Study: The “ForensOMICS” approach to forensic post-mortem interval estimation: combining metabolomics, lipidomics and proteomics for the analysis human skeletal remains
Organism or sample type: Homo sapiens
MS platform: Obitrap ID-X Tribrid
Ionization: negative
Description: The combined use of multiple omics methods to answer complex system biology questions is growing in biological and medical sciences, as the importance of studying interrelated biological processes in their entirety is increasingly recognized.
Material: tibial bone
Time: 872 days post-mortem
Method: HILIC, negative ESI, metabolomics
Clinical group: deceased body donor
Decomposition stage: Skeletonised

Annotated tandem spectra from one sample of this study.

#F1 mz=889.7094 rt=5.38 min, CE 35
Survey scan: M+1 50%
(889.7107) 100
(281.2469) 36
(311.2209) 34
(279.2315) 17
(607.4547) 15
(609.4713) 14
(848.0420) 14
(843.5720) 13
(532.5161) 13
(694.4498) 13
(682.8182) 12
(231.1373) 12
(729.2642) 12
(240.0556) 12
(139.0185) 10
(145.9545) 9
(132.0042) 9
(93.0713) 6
Unknown.

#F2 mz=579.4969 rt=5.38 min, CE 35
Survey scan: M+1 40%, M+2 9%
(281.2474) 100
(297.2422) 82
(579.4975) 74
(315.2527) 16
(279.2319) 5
Composition C36H67O5-; not identified further.
Assigned peaks: 579.4975 precursor; 315.2527 C18H35O4-; 297.2422 C18H33O3-; 281.2474 C18H33O2-; 279.2319 C18H31O2-

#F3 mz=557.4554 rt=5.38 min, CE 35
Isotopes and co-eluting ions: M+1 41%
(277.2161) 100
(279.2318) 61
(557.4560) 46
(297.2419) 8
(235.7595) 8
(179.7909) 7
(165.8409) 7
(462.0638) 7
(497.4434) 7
Composition C36H61O4-; not identified further.
Assigned peaks: 557.4560 precursor; 297.2419 C18H33O3-; 279.2318 C18H31O2-; 277.2161 C18H29O2-

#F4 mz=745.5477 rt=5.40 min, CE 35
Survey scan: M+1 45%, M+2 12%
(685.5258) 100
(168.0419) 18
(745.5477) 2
[M+HCOO]- of SM 34:2;O2, C39H77N2O6P.
Assigned peaks: 745.5477 precursor; 685.5258 C38H74N2O6P- loss of C2H4O2; 168.0419 C4H11NO4P-

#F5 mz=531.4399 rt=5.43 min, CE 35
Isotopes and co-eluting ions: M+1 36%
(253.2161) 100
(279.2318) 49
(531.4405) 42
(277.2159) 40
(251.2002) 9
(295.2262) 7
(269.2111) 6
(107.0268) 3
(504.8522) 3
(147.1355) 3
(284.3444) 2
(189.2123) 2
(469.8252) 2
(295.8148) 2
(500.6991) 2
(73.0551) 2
Composition C34H59O4-; not identified further.
Assigned peaks: 531.4405 precursor; 295.2262 C18H31O3-; 279.2318 C18H31O2-; 277.2159 C18H29O2-; 269.2111 C16H29O3-; 253.2161 C16H29O2-; 251.2002 C16H27O2-
